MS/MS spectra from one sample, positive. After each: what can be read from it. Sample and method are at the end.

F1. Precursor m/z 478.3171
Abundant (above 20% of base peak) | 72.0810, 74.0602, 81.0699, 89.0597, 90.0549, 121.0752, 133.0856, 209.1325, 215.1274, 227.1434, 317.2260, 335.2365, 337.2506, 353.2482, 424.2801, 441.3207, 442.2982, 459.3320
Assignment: Likely formula C27H43NO6 ([M+H]+, ion C27H44NO6+). Likely class: Steroids and steroid derivatives. (p = 0.94). Elutes at 4.3 min.
Peak formulas, by exact mass: m/z 72.0810 C4H10N+; m/z 74.0602 C3H8NO+; m/z 81.0699 C6H9+; m/z 90.0549 C3H8NO2+; m/z 209.1325 C16H17+; m/z 215.1274 C11H19O4+; m/z 227.1434 C16H19O+; m/z 317.2260 C24H29+; m/z 335.2365 C24H31O+; m/z 353.2482 C24H33O2+; m/z 424.2801 C24H40O6+•

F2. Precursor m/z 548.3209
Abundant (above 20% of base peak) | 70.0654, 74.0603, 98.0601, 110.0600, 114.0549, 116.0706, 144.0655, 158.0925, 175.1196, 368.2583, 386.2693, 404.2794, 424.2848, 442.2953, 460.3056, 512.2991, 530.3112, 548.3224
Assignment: Best ion formula, uncertain: C30H46NO8+. (p = 0.80). Elutes at 4.3 min.
Peak formulas, by exact mass: m/z 70.0654 C4H8N+; m/z 74.0603 C3H8NO+; m/z 98.0601 C5H8NO+; m/z 110.0600 C6H8NO+; m/z 114.0549 C5H8NO2+; m/z 116.0706 C5H10NO2+; m/z 144.0655 C6H10NO3+; m/z 368.2583 C24H34NO2+; m/z 386.2693 C24H36NO3+; m/z 404.2794 C24H38NO4+; m/z 424.2848 C27H38NO3+; m/z 442.2953 C27H40NO4+; m/z 460.3056 C27H42NO5+ loss of C3H4O3; m/z 512.2991 C30H42NO6+ loss of 2 H2O; m/z 530.3112 C30H44NO7+ loss of H2O; m/z 548.3224 C30H46NO8+ precursor

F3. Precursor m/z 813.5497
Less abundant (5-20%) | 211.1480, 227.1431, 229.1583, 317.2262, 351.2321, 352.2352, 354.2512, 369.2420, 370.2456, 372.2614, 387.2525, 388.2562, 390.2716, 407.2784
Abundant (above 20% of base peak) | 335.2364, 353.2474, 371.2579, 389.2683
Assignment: Ion formula C48H77O10+; adduct and structure open. Likely class: Steroids and steroid derivatives. (p = 1.00). Elutes at 4.3 min.
Peak formulas, by exact mass: m/z 211.1480 C16H19+; m/z 227.1431 C16H19O+; m/z 229.1583 C16H21O+; m/z 317.2262 C24H29+; m/z 335.2364 C24H31O+; m/z 351.2321 C24H31O2+; m/z 353.2474 C24H33O2+; m/z 369.2420 C24H33O3+; m/z 371.2579 C24H35O3+; m/z 387.2525 C24H35O4+; m/z 389.2683 C24H37O4+; m/z 407.2784 C24H39O5+

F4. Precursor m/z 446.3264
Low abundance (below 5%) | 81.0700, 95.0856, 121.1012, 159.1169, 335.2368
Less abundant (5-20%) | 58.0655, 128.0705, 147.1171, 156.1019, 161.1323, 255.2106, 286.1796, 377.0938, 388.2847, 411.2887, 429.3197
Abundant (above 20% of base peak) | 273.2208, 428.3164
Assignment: Ion formula C27H44NO4+; adduct and structure open. Likely class: Steroids and steroid derivatives. (p = 1.00). Elutes at 4.4 min.
Peak formulas, by exact mass: m/z 58.0655 C3H8N+; m/z 81.0700 C6H9+; m/z 95.0856 C7H11+; m/z 121.1012 C9H13+; m/z 128.0705 C6H10NO2+; m/z 147.1171 C11H15+; m/z 156.1019 C8H14NO2+; m/z 159.1169 C12H15+; m/z 161.1323 C12H17+; m/z 255.2106 C19H27+; m/z 273.2208 C19H29O+; m/z 286.1796 C18H24NO2+; m/z 335.2368 C24H31O+; m/z 388.2847 C24H38NO3+ loss of C3H6O; m/z 411.2887 C27H39O3+ loss of H2O + NH3; m/z 428.3164 C27H42NO3+ loss of H2O

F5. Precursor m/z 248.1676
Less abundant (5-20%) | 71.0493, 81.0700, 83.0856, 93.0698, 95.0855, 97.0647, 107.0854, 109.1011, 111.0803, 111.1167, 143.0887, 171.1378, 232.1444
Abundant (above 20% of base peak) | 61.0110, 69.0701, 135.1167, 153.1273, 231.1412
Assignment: Ion formula C12H26NO2S+; adduct and structure open. (p = 0.98). Elutes at 4.4 min.
Peak formulas, by exact mass: m/z 61.0110 C2H5S+; m/z 69.0701 C5H9+; m/z 71.0493 C4H7O+; m/z 81.0700 C6H9+; m/z 83.0856 C6H11+; m/z 93.0698 C7H9+; m/z 95.0855 C7H11+; m/z 97.0647 C6H9O+; m/z 107.0854 C8H11+; m/z 109.1011 C8H13+; m/z 111.0803 C7H11O+; m/z 111.1167 C8H15+; m/z 135.1167 C10H15+; m/z 143.0887 C8H15S+; m/z 153.1273 C10H17O+ loss of C2H9NOS; m/z 171.1378 C10H19O2+ loss of C2H7NS; m/z 231.1412 C12H23O2S+ loss of NH3

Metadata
Sample origin: Homo sapiens
MS platform: Q Exactive
Study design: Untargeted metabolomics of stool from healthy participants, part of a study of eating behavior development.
Extract: ethanol-water (9:1)
Material: stool
Clinical group: healthy
Method: C18 RP-UHPLC, Q Exactive, positive mode
Study: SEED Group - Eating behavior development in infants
